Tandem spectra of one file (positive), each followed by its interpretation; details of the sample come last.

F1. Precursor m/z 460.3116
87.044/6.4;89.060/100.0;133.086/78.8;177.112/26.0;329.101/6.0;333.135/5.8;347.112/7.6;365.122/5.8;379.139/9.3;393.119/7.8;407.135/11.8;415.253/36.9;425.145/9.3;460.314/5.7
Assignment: Ion C20H46NO10+, likely [M+NH4]+ of C20H42O10; structure open. (p = 0.93). Retention time: 3.9 min.
Peaks:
- 460.314 = C20H46NO10+ (precursor)
- 415.253 = C18H39O10+ (loss of C2H7N)
- 177.112 = C8H17O4+
- 133.086 = C6H13O3+
- 89.060 = C4H9O2+
- 87.044 = C4H7O2+

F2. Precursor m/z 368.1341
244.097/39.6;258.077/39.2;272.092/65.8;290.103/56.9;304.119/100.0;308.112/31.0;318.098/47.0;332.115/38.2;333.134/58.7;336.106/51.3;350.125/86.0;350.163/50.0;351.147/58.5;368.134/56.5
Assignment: Best ion formula, uncertain: C17H22NO8+. (p = 0.84). Retention time: 4.0 min.
Peaks:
- 368.134 = C17H22NO8+ (precursor)
- 350.125 = C17H20NO7+ (loss of H2O)
- 318.098 = C16H16NO6+ (loss of CH6O2)
- 308.112 = C15H18NO6+ (loss of C2H4O2)
- 304.119 = C16H18NO5+ (loss of CH2O2 + H2O)
- 290.103 = C15H16NO5+ (loss of C2H6O3)
- 272.092 = C15H14NO4+ (loss of C2H8O4)
- 258.077 = C14H12NO4+ (loss of C3H10O4)
- 244.097 = C14H14NO3+ (loss of C3H8O5)

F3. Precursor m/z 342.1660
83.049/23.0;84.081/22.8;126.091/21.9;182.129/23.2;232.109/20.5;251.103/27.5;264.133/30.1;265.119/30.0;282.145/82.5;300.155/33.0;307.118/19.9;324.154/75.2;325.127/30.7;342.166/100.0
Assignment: Ion C15H24N3O6+, likely [M+H]+ of C15H23N3O6; structure open. Class: Carboxylic acids and derivatives. (p = 0.95). Retention time: 4.0 min.
Peaks:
- 342.166 = C15H24N3O6+ (precursor)
- 300.155 = C13H22N3O5+ (loss of C2H2O)
- 282.145 = C13H20N3O4+ (loss of C2H4O2)
- 265.119 = C13H17N2O4+ (loss of C2H7NO2)
- 251.103 = C12H15N2O4+ (loss of C3H9NO2)
- 232.109 = C12H14N3O2+ (loss of C3H10O4)
- 182.129 = C9H16N3O+ (loss of C6H8O5)
- 126.091 = C7H12NO+
- 84.081 = C5H10N+
- 83.049 = C5H7O+

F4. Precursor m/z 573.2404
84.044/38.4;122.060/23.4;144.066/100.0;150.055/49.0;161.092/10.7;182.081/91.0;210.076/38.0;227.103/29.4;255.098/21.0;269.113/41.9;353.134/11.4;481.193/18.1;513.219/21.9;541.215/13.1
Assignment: The ion is C24H37N4O12+. (p = 0.91). Retention time: 4.1 min.
Peaks:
- 541.215 = C23H33N4O11+ (loss of CH4O)
- 513.219 = C22H33N4O10+ (loss of C2H4O2)
- 481.193 = C21H29N4O9+ (loss of C3H8O3)
- 353.134 = C16H21N2O7+
- 269.113 = C12H17N2O5+
- 255.098 = C11H15N2O5+
- 227.103 = C10H15N2O4+
- 210.076 = C10H12NO4+
- 182.081 = C9H12NO3+
- 161.092 = C6H13N2O3+
- 150.055 = C8H8NO2+
- 144.066 = C6H10NO3+
- 122.060 = C7H8NO+
- 84.044 = C4H6NO+

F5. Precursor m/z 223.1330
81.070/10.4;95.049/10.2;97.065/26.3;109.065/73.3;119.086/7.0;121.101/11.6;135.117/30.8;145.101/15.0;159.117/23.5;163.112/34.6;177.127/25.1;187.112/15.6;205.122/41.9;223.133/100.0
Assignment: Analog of Rupestonic acid (C=C(C(=O)O)C1CCC(C)C2CC(=O)C(C)=C2C1); mass difference -26.0157, -C2H2. Formula C13H18O3, [M+H]+. The scaffold is a hypothesis. Retention time: 4.4 min.
Peaks:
- 223.133 = C13H19O3+ (precursor)
- 205.122 = C13H17O2+ (loss of H2O)
- 187.112 = C13H15O+ (loss of 2 H2O)
- 177.127 = C12H17O+ (loss of CH2O2)
- 163.112 = C11H15O+ (loss of C2H4O2)
- 159.117 = C12H15+ (loss of CH2O2 + H2O)
- 145.101 = C11H13+ (loss of C2H6O3)
- 135.117 = C10H15+ (loss of C3H4O3)
- 121.101 = C9H13+ (loss of C4H6O3)
- 119.086 = C9H11+ (loss of C4H8O3)
- 109.065 = C7H9O+ (loss of C6H10O2)
- 97.065 = C6H9O+ (loss of C7H10O2)
- 95.049 = C6H7O+ (loss of C7H12O2)
- 81.070 = C6H9+ (loss of C7H10O3)

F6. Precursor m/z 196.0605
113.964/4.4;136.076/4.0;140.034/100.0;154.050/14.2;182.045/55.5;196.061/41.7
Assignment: The ion is C9H10NO4+. Class: Pyridines and derivatives. (p = 1.00). Retention time: 4.6 min.
Peaks:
- 196.061 = C9H10NO4+ (precursor)
- 182.045 = C8H8NO4+ (loss of CH2)
- 154.050 = C7H8NO3+ (loss of C2H2O)
- 140.034 = C6H6NO3+ (loss of C3H4O)

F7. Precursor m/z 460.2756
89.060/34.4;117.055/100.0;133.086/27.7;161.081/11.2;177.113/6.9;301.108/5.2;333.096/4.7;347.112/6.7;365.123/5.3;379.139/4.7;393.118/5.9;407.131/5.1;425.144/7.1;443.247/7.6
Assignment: Ion C19H42NO11+, likely [M+NH4]+ of C19H38O11; structure open. (p = 0.98). Retention time: 4.6 min.
Chance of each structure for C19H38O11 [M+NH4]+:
- COC(=O)COCCOCCOCCOCCOCCOCCOCCOCCO (0.23)
- O=C(O)CCOCCOCCOCCOCCOCCOCCOCCOCCO (0.07)
- none of these (0.70)
Peaks:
- 177.113 = C8H17O4+
- 161.081 = C7H13O4+
- 133.086 = C6H13O3+
- 117.055 = C5H9O3+
- 89.060 = C4H9O2+

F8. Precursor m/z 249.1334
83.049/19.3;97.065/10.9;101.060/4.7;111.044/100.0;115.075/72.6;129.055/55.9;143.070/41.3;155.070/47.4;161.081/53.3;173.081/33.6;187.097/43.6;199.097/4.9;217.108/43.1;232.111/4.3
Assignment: Ion C11H21O6+, likely [M+H]+ of C11H20O6; structure open. (p = 0.99). Retention time: 4.8 min.
Chance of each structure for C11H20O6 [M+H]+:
- 6-O-[2-(2-hydroxyethoxy)ethyl] 1-O-methyl hexanedioate, COC(=O)CCCCC(=O)OCCOCCO (in silico) (0.13)
- O=C(O)CCCCCC(=O)OCCOCCO (in silico) (0.04)
- none of these (0.83)
Peaks:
- 217.108 = C10H17O5+ (loss of CH4O)
- 199.097 = C10H15O4+ (loss of CH6O2)
- 187.097 = C9H15O4+ (loss of C2H6O2)
- 173.081 = C8H13O4+ (loss of C3H8O2)
- 161.081 = C7H13O4+ (loss of C4H8O2)
- 155.070 = C8H11O3+ (loss of C3H10O3)
- 143.070 = C7H11O3+ (loss of C4H10O3)
- 129.055 = C6H9O3+ (loss of C5H12O3)
- 115.075 = C6H11O2+ (loss of C5H10O4)
- 111.044 = C6H7O2+ (loss of C5H14O4)
- 101.060 = C5H9O2+ (loss of C6H12O4)
- 97.065 = C6H9O+ (loss of C5H12O5)
- 83.049 = C5H7O+ (loss of C6H14O5)

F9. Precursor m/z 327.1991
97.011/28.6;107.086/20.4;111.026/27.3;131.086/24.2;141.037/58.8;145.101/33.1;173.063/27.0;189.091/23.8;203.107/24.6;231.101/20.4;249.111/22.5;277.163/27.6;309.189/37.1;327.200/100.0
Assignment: The ion is C18H31O3S+. (p = 0.97). Retention time: 5.4 min.
Peaks:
- 327.200 = C18H31O3S+ (precursor)
- 309.189 = C18H29O2S+ (loss of H2O)
- 277.163 = C17H25OS+ (loss of CH6O2)
- 173.063 = C8H13O2S+ (loss of C10H18O)
- 145.101 = C11H13+ (loss of C7H18O3S)
- 141.037 = C7H9OS+ (loss of C11H22O2)
- 131.086 = C10H11+ (loss of C8H20O3S)
- 111.026 = C6H7S+
- 107.086 = C8H11+
- 97.011 = C5H5S+

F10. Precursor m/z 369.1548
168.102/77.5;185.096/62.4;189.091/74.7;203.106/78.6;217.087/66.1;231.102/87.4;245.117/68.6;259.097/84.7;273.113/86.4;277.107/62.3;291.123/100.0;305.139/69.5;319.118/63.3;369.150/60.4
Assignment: Unknown. Retention time: 6.2 min.

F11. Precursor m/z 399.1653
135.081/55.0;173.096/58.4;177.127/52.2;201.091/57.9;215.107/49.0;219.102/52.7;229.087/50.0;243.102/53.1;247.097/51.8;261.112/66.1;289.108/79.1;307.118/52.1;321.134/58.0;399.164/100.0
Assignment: Ion C19H27O9+, likely [M+H]+ of C19H26O9; structure open. (p = 0.92). Retention time: 6.8 min.
Peaks:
- 399.164 = C19H27O9+ (precursor)
- 321.134 = C17H21O6+ (loss of C2H6O3)
- 307.118 = C16H19O6+ (loss of C3H8O3)
- 289.108 = C16H17O5+ (loss of C3H10O4)
- 261.112 = C15H17O4+ (loss of C4H10O5)
- 247.097 = C14H15O4+ (loss of C5H12O5)
- 219.102 = C13H15O3+ (loss of C6H12O6)
- 215.107 = C14H15O2+ (loss of C5H12O7)
- 201.091 = C13H13O2+ (loss of C6H14O7)
- 177.127 = C12H17O+
- 173.096 = C12H13O+
- 135.081 = C9H11O+

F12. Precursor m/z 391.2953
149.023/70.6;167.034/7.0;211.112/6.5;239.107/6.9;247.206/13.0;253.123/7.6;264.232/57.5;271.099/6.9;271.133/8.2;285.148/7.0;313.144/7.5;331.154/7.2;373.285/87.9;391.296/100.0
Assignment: The ion is C23H39N2O3+. (p = 0.91). Retention time: 7.8 min.
Peaks:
- 391.296 = C23H39N2O3+ (precursor)
- 373.285 = C23H37N2O2+ (loss of H2O)
- 264.232 = C17H30NO+ (loss of C6H9NO2)
- 247.206 = C17H27O+ (loss of C6H12N2O2)
- 211.112 = C15H15O+ (loss of C8H24N2O2)
- 149.023 = C8H5O3+

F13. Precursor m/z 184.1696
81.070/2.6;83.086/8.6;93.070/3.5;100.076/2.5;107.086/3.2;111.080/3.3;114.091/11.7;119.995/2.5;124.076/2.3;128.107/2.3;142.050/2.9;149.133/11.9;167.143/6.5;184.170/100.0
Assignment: The ion is C11H22NO+. (p = 1.00). Retention time: 8.3 min.
Chance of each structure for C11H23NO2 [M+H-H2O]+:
- 3-hydroxyundecanamide, CCCCCCCCC(O)CC(N)=O (0.05)
- none of these (0.95)
Peaks:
- 184.170 = C11H22NO+ (precursor)
- 167.143 = C11H19O+ (loss of NH3)
- 149.133 = C11H17+ (loss of H2O + NH3)
- 128.107 = C7H14NO+ (loss of C4H8)
- 114.091 = C6H12NO+ (loss of C5H10)
- 111.080 = C7H11O+ (loss of C4H11N)
- 107.086 = C8H11+ (loss of C3H11NO)
- 100.076 = C5H10NO+ (loss of C6H12)
- 93.070 = C7H9+ (loss of C4H13NO)
- 83.086 = C6H11+ (loss of C5H11NO)
- 81.070 = C6H9+ (loss of C5H13NO)

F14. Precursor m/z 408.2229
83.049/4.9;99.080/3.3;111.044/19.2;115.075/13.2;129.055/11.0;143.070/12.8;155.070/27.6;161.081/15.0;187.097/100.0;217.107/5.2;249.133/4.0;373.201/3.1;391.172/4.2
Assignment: Ion C18H34NO9+, likely [M+NH4]+ of C18H30O9; structure open. Class: Carboxylic acids and derivatives. (p = 0.97). Retention time: 8.6 min.
Chance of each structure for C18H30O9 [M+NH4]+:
- COC(=O)CCCCC(=O)OCCOCCOC(=O)CCCCC(=O)OC (in silico) (0.16)
- CCCC(C(=O)OC)C(=O)OCCOCCOC(=O)C(CCC)C(=O)OC (0.05)
- COC(=O)C(C(=O)OCCOCCOC(=O)C(C(=O)OC)C(C)C)C(C)C (0.05)
- none of these (0.74)
Peaks:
- 217.107 = C10H17O5+ (loss of C8H17NO4)
- 187.097 = C9H15O4+
- 161.081 = C7H13O4+
- 155.070 = C8H11O3+
- 143.070 = C7H11O3+
- 129.055 = C6H9O3+
- 115.075 = C6H11O2+
- 111.044 = C6H7O2+
- 83.049 = C5H7O+

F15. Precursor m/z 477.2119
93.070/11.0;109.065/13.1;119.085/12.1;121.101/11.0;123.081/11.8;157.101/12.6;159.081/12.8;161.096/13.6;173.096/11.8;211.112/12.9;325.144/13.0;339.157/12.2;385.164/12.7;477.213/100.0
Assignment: The ion is C25H33O9+. (p = 0.92). Retention time: 9.0 min.
Peaks:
- 477.213 = C25H33O9+ (precursor)
- 385.164 = C22H25O6+ (loss of C3H8O3)
- 325.144 = C20H21O4+ (loss of C5H12O5)
- 211.112 = C15H15O+
- 173.096 = C12H13O+
- 161.096 = C11H13O+
- 159.081 = C11H11O+
- 157.101 = C12H13+
- 123.081 = C8H11O+
- 121.101 = C9H13+
- 119.085 = C9H11+
- 109.065 = C7H9O+
- 93.070 = C7H9+

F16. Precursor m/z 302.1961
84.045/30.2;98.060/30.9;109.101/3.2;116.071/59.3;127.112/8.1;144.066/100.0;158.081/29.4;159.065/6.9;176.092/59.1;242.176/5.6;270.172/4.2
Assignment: Glu-C10:0, CCCCCCCCCC(=O)NC(CCC(=O)O)C(=O)O or a close isomer (C15H27NO5, [M+H]+). Class: Carboxylic acids and derivatives. (p = 0.90). Retention time: 9.2 min.
Peaks:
- 242.176 = C13H24NO3+ (loss of C2H4O2)
- 176.092 = C7H14NO4+ (loss of C8H14O)
- 159.065 = C7H11O4+ (loss of C8H17NO)
- 158.081 = C7H12NO3+ (loss of C8H16O2)
- 144.066 = C6H10NO3+ (loss of C9H18O2)
- 127.112 = C8H15O+ (loss of C7H13NO4)
- 116.071 = C5H10NO2+ (loss of C10H18O3)
- 98.060 = C5H8NO+
- 84.045 = C4H6NO+

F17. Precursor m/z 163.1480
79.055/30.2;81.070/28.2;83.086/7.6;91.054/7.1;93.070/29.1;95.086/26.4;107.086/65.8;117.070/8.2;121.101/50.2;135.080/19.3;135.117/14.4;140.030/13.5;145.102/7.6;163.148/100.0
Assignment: The ion is C12H19+. Possibly formed in the source. (p = 1.00). Retention time: 9.2 min.
Peaks:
- 163.148 = C12H19+ (precursor)
- 135.117 = C10H15+ (loss of C2H4)
- 121.101 = C9H13+ (loss of C3H6)
- 107.086 = C8H11+ (loss of C4H8)
- 95.086 = C7H11+ (loss of C5H8)
- 93.070 = C7H9+ (loss of C5H10)
- 91.054 = C7H7+ (loss of C5H12)
- 83.086 = C6H11+ (loss of C6H8)
- 81.070 = C6H9+ (loss of C6H10)
- 79.055 = C6H7+ (loss of C6H12)

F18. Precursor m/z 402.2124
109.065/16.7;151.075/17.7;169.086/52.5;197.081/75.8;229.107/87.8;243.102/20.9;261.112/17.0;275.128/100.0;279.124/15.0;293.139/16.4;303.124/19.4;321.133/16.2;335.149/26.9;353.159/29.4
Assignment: Ion C19H32NO8+, likely [M+NH4]+ of C19H28O8; structure open. (p = 0.97). Retention time: 9.3 min.
Peaks:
- 353.159 = C18H25O7+ (loss of CH7NO)
- 335.149 = C18H23O6+ (loss of CH9NO2)
- 321.133 = C17H21O6+ (loss of C2H11NO2)
- 303.124 = C17H19O5+ (loss of C2H13NO3)
- 293.139 = C16H21O5+ (loss of C3H11NO3)
- 275.128 = C16H19O4+ (loss of C3H13NO4)
- 229.107 = C11H17O5+ (loss of C8H15NO3)
- 197.081 = C10H13O4+
- 169.086 = C9H13O3+
- 151.075 = C9H11O2+
- 109.065 = C7H9O+

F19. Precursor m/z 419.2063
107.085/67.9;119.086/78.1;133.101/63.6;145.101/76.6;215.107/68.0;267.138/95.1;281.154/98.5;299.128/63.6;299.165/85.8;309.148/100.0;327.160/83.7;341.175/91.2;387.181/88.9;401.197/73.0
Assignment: No annotation. Retention time: 9.3 min.

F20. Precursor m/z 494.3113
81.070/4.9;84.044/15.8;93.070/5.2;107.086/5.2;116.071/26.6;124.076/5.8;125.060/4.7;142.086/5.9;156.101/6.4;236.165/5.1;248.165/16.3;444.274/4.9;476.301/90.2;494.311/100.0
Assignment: The ion is C27H44NO7+. (p = 1.00). Retention time: 9.4 min.
Peaks:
- 494.311 = C27H44NO7+ (precursor)
- 476.301 = C27H42NO6+ (loss of H2O)
- 444.274 = C26H38NO5+ (loss of CH6O2)
- 248.165 = C15H22NO2+
- 236.165 = C14H22NO2+
- 156.101 = C8H14NO2+
- 142.086 = C7H12NO2+
- 125.060 = C7H9O2+
- 124.076 = C7H10NO+
- 116.071 = C5H10NO2+
- 107.086 = C8H11+
- 93.070 = C7H9+
- 84.044 = C4H6NO+
- 81.070 = C6H9+

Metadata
Source given for the study: environmental samples
MS platform: Q Exactive
Study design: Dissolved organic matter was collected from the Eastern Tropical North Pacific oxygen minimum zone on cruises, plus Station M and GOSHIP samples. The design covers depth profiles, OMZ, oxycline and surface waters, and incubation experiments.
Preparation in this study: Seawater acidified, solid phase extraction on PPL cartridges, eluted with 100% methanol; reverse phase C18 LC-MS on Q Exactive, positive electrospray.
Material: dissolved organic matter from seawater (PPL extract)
Extract: solid phase extraction (PPL), methanol
Method: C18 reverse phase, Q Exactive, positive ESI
Project: Lab ETNP 2017 and 2018
Keywords: DOM, marine metabolomes
